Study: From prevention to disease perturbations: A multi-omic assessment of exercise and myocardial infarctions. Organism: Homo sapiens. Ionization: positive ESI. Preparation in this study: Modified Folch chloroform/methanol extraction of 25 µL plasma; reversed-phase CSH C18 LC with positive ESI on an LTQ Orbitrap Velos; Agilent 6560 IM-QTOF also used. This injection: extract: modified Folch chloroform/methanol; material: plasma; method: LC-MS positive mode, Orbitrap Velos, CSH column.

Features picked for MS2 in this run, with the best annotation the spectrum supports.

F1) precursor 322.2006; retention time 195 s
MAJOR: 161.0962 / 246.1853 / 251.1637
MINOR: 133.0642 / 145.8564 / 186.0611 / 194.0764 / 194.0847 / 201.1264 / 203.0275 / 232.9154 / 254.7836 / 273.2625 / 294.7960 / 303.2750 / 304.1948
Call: Ion formula C18H28NO4+; adduct and structure open.
Fragment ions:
251.1637 C15H23O3+ (loss of C3H5NO)
246.1853 C16H24NO+ (loss of C2H4O3)
201.1264 C14H17O+
161.0962 C11H13O+
133.0642 C9H9O+

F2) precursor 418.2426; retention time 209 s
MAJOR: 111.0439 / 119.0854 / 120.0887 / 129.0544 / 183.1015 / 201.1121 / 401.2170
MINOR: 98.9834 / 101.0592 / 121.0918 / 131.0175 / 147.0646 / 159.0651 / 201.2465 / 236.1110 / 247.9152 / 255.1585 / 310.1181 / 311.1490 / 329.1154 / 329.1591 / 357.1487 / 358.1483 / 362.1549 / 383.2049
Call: Ion formula C20H36NO8+; adduct and structure open.
Fragment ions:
401.2170 C20H33O8+ (loss of NH3)
329.1591 C16H25O7+ (loss of C4H11NO)
255.1585 C14H23O4+
201.1121 C10H17O4+
183.1015 C10H15O3+
159.0651 C7H11O4+
129.0544 C6H9O3+
119.0854 C9H11+
111.0439 C6H7O2+
101.0592 C5H9O2+

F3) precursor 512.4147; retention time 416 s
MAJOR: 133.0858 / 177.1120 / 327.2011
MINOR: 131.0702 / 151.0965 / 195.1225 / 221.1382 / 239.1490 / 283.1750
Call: Ion C26H58NO8+, likely [M+NH4]+ of C26H54O8; structure open. Class: Organooxygen compounds.
Fragment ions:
327.2011 C14H31O8+
283.1750 C12H27O7+
239.1490 C10H23O6+
177.1120 C8H17O4+
133.0858 C6H13O3+
Possible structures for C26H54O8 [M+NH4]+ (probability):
Dodecylheptaglycol, CCCCCCCCCCCCOCCOCCOCCOCCOCCOCCOCCO 0.38
CCCCCCCCCCC(C)OCCOCCOCCOCCOCCOCCOCCO (in silico) 0.04
CCCCCCCC(CCCC)OCCOCCOCCOCCOCCOCCOCCO 0.04
none of these 0.54

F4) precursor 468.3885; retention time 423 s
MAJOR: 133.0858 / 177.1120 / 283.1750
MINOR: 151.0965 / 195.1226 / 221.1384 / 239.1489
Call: Ion C24H54NO7+, likely [M+NH4]+ of C24H50O7; structure open. Class: Organooxygen compounds.
Fragment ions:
283.1750 C12H27O7+
239.1489 C10H23O6+
195.1226 C8H19O5+
Possible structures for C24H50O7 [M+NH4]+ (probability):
Hexaethylene glycol monododecyl ether, CCCCCCCCCCCCOCCOCCOCCOCCOCCOCCO 0.30
CCCCCCCCCCC(C)OCCOCCOCCOCCOCCOCCO (in silico) 0.07
CC(C)CC(C)CC(CC(C)C)OCCOCCOCCOCCOCCOCCO 0.07
none of these 0.56

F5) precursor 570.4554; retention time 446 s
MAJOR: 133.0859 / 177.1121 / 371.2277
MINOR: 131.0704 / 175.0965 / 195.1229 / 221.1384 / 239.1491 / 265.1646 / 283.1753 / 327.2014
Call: Ion C29H64NO9+, likely [M+NH4]+ of C29H60O9; structure open. Class: Organooxygen compounds.
Fragment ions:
371.2277 C16H35O9+
327.2014 C14H31O8+
221.1384 C10H21O5+
177.1121 C8H17O4+
133.0859 C6H13O3+
Possible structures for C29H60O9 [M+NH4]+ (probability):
CCCCCCCCCCCC(C)OCCOCCOCCOCCOCCOCCOCCOCCO 0.27
CCCCCCCCCCCCCOCCOCCOCCOCCOCCOCCOCCOCCO 0.18
none of these 0.55

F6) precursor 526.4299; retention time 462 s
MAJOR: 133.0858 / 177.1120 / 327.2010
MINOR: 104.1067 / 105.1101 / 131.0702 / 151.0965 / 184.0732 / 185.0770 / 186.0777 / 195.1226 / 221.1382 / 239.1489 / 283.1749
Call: Ion C27H60NO8+, likely [M+NH4]+ of C27H56O8; structure open. Class: Organooxygen compounds.
Fragment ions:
327.2010 C14H31O8+
283.1749 C12H27O7+
239.1489 C10H23O6+
Possible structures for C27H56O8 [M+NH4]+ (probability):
CCCCCCCCCCCCCOCCOCCOCCOCCOCCOCCOCCO 0.17
CCCCCCCCCCCC(C)OCCOCCOCCOCCOCCOCCOCCO (in silico) 0.09
none of these 0.74

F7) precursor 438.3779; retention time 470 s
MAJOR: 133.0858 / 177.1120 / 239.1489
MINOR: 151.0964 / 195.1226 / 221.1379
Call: Ion C23H52NO6+, likely [M+NH4]+ of C23H48O6; structure open. Class: Organooxygen compounds.
Fragment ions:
239.1489 C10H23O6+
195.1226 C8H19O5+
151.0964 C6H15O4+
Possible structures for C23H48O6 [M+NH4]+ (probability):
2-[2-[2-[2-(2-tridecoxyethoxy)ethoxy]ethoxy]ethoxy]ethanol, CCCCCCCCCCCCCOCCOCCOCCOCCOCCO 0.13
CCCCCCCCCCCC(C)OCCOCCOCCOCCOCCO (in silico) 0.12
none of these 0.75

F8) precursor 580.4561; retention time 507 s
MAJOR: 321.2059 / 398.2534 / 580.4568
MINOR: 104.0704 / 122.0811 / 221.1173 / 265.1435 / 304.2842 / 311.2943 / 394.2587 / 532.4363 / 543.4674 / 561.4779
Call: The ion is best explained as C34H62NO6+.
Fragment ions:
580.4568 C34H62NO6+ precursor
398.2534 C21H36NO6+
321.2059 C19H29O4+
311.2943 C20H39O2+
265.1435 C15H21O4+
221.1173 C13H17O3+

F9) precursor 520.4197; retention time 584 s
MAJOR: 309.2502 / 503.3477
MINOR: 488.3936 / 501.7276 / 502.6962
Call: No annotation.

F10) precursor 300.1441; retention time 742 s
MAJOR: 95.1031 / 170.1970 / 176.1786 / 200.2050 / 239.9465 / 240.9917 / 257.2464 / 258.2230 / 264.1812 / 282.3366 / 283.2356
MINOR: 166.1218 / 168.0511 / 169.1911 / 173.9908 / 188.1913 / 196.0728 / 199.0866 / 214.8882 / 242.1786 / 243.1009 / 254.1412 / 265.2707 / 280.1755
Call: No confident match or formula.

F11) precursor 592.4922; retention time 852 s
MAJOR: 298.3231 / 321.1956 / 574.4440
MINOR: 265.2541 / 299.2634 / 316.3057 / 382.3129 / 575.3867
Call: No annotation.

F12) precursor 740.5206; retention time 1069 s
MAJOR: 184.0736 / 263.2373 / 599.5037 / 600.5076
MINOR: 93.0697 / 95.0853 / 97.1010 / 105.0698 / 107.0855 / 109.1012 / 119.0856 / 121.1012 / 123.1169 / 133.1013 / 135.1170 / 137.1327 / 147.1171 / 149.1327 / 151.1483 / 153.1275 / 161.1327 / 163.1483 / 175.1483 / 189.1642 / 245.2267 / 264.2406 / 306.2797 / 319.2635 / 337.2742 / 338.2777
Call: Ion formula C41H75NO8P+; adduct and structure open. Class: Glycerophospholipids.
Fragment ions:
599.5037 C39H67O4+
337.2742 C21H37O3+
306.2797 C20H36NO+
263.2373 C18H31O+
184.0736 C5H15NO4P+
123.1169 C9H15+
109.1012 C8H13+
95.0853 C7H11+

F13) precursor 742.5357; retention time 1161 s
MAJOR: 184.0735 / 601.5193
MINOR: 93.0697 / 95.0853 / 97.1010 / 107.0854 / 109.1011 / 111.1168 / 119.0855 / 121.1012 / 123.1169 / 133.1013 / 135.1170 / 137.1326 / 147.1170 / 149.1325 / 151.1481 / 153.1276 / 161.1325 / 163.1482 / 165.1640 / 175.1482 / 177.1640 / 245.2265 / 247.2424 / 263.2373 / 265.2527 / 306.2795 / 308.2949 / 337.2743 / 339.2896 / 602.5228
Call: Ion formula C41H77NO8P+; adduct and structure open. Class: Glycerophospholipids.
Fragment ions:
601.5193 C39H69O4+
339.2896 C21H39O3+
337.2743 C21H37O3+
306.2795 C20H36NO+
265.2527 C18H33O+
263.2373 C18H31O+
184.0735 C5H15NO4P+
149.1325 C11H17+
135.1170 C10H15+
123.1169 C9H15+
121.1012 C9H13+
109.1011 C8H13+
97.1010 C7H13+
95.0853 C7H11+

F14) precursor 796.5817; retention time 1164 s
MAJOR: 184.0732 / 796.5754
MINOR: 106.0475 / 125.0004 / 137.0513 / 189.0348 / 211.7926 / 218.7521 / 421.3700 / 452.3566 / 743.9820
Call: Ion formula C45H83NO8P+; adduct and structure open. Class: Glycerophospholipids.
Fragment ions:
796.5754 C45H83NO8P+ precursor
184.0732 C5H15NO4P+

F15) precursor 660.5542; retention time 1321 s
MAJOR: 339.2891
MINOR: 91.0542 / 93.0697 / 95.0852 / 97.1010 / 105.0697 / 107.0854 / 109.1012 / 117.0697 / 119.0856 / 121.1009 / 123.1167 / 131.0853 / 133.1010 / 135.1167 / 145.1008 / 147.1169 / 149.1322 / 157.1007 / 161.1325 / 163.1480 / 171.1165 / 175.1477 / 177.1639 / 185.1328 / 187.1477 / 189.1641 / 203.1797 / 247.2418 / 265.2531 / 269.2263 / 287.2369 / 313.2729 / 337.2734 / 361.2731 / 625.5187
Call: DG 18:1_20:4, C41H70O5, [M+NH4]+; diacylglycerol by its class-specific fragments. Double-bond positions are not determined.
Fragment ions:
361.2731 C23H37O3+
339.2891 C21H39O3+
337.2734 C21H37O3+
287.2369 C20H31O+
269.2263 C20H29+
203.1797 C15H23+
171.1165 C13H15+
135.1167 C10H15+
133.1010 C10H13+
131.0853 C10H11+
121.1009 C9H13+
119.0856 C9H11+
109.1012 C8H13+
95.0852 C7H11+

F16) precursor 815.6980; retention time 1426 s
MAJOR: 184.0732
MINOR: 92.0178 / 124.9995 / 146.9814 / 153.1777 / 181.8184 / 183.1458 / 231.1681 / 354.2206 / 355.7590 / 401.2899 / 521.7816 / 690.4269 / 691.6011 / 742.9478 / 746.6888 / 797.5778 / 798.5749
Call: Lipid SM 42:1;O2 (C47H95N2O6P, [M+H]+); chains and positions are not fixed.
Fragment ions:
691.6011 C40H84O6P+
184.0732 C5H15NO4P+

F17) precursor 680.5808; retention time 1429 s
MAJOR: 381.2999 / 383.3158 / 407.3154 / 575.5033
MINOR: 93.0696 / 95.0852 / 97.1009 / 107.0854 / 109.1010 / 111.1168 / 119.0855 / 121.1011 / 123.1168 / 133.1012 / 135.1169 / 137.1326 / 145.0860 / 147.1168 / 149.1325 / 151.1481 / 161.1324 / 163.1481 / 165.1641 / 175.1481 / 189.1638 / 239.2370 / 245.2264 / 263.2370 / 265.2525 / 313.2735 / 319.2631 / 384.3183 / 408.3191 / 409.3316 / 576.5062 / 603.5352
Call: Ion C41H78NO6+, likely [M+NH4]+ of C41H74O6; structure open. Class: Glycerolipids.
Fragment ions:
575.5033 C37H67O4+
409.3316 C25H45O4+
407.3154 C25H43O4+
383.3158 C23H43O4+
381.2999 C23H41O4+
263.2370 C18H31O+
245.2264 C18H29+
239.2370 C16H31O+
137.1326 C10H17+
123.1168 C9H15+
121.1011 C9H13+
109.1010 C8H13+
95.0852 C7H11+

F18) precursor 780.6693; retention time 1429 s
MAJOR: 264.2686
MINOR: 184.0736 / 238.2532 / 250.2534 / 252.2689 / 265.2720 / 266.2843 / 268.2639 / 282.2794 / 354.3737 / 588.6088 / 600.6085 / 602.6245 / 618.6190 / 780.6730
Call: Ion formula C47H90NO7+; adduct and structure open.
Fragment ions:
780.6730 C47H90NO7+ precursor
602.6245 C41H80NO+
282.2794 C18H36NO+
264.2686 C18H34N+
252.2689 C17H34N+
250.2534 C17H32N+
